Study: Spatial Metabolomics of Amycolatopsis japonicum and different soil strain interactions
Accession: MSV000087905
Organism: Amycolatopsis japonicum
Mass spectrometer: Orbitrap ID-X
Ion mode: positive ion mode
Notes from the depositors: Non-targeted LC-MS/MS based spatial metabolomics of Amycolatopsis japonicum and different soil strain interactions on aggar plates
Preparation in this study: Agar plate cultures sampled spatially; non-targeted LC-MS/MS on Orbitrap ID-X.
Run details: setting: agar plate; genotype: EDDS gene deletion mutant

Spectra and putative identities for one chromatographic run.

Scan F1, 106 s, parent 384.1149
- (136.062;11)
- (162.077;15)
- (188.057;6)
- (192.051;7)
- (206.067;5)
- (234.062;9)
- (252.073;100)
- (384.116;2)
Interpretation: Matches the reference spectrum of S-N6-succinyladenosine. Formula C14H17N5O8, ion [M+H]+, structure O=C(O)CC(Nc1ncnc2c1ncn2C1OC(CO)C(O)C1O)C(=O)O.
Fragment ions: 136.062 = C5H6N5+ protonated adenine | 162.077 = C7H8N5+ | 188.057 = C8H6N5O+ | 192.051 = C7H6N5O2+ | 206.067 = C8H8N5O2+ | 234.062 = C9H8N5O3+ | 252.073 = C9H10N5O4+ from *n1cnc2c(NC(CC(=O)O)C(=O)O)ncnc21 | 384.116 = C14H18N5O8+ precursor

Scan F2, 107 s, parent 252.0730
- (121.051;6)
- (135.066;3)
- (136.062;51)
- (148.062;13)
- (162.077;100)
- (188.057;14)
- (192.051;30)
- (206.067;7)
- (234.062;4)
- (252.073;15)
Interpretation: The ion is C9H10N5O4+.
Fragment ions: 121.051 = C5H5N4+ | 136.062 = C5H6N5+ | 148.062 = C6H6N5+ | 162.077 = C7H8N5+ | 188.057 = C8H6N5O+ | 192.051 = C7H6N5O2+ | 206.067 = C8H8N5O2+ | 234.062 = C9H8N5O3+ | 252.073 = C9H10N5O4+ precursor

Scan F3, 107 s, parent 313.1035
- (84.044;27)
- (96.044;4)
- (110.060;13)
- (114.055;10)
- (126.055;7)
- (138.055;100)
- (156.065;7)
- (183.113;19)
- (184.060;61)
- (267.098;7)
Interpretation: The ion is C13H17N2O7+. Class: Carboxylic acids and derivatives.
Fragment ions: 84.044 = C4H6NO+ | 96.044 = C5H6NO+ | 110.060 = C6H8NO+ | 114.055 = C5H8NO2+ | 126.055 = C6H8NO2+ | 138.055 = C7H8NO2+ | 156.065 = C7H10NO3+ | 183.113 = C9H15N2O2+ | 184.060 = C8H10NO4+ | 267.098 = C12H15N2O5+

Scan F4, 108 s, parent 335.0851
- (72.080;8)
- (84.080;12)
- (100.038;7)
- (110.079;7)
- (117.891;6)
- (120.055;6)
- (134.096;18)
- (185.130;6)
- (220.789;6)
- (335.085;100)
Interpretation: The ion is C13H16N2NaO7+. Class: Carboxylic acids and derivatives. This ion alone may not settle the call.
Fragment ions: 72.080 = C4H10N+ | 84.080 = C5H10N+ | 100.038 = C2H7NNaO2+ | 134.096 = C9H12N+ | 335.085 = C13H16N2NaO7+ precursor

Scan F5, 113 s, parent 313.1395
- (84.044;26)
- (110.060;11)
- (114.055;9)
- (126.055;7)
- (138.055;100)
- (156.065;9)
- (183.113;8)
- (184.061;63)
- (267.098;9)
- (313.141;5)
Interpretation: The ion is C14H21N2O6+.
Fragment ions: 84.044 = C4H6NO+ | 110.060 = C6H8NO+ | 114.055 = C5H8NO2+ | 126.055 = C6H8NO2+ | 138.055 = C7H8NO2+ | 156.065 = C7H10NO3+ | 183.113 = C9H15N2O2+ | 184.061 = C8H10NO4+ | 267.098 = C12H15N2O5+ | 313.141 = C14H21N2O6+ precursor

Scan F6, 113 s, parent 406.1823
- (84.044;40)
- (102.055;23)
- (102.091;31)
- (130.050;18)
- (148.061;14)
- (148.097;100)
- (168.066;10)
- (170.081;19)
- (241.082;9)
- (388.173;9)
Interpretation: C16H28N3O9+; most likely C16H27N3O9 as [M+H]+. No structure assigned.
Fragment ions: 84.044 = C4H6NO+ | 102.055 = C4H8NO2+ | 102.091 = C5H12NO+ | 130.050 = C5H8NO3+ | 148.061 = C5H10NO4+ | 148.097 = C6H14NO3+ | 168.066 = C8H10NO3+ | 170.081 = C8H12NO3+ | 241.082 = C10H13N2O5+

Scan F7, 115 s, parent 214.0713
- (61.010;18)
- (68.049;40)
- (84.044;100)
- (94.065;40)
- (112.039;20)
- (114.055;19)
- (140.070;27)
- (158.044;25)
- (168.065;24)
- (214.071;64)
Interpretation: The ion is C9H12NO5+. Class: Carboxylic acids and derivatives.
Fragment ions: 68.049 = C4H6N+ | 84.044 = C4H6NO+ | 94.065 = C6H8N+ | 112.039 = C5H6NO2+ | 114.055 = C5H8NO2+ | 140.070 = C7H10NO2+ | 158.044 = C6H8NO4+ | 168.065 = C8H10NO3+ | 214.071 = C9H12NO5+ precursor

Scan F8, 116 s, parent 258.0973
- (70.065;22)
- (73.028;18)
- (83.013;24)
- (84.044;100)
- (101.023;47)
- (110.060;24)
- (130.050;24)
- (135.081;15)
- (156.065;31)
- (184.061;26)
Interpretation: The ion is C11H16NO6+.
Fragment ions: 70.065 = C4H8N+ | 73.028 = C3H5O2+ | 83.013 = C4H3O2+ | 84.044 = C4H6NO+ | 101.023 = C4H5O3+ | 110.060 = C6H8NO+ | 130.050 = C5H8NO3+ | 135.081 = C9H11O+ | 156.065 = C7H10NO3+ | 184.061 = C8H10NO4+
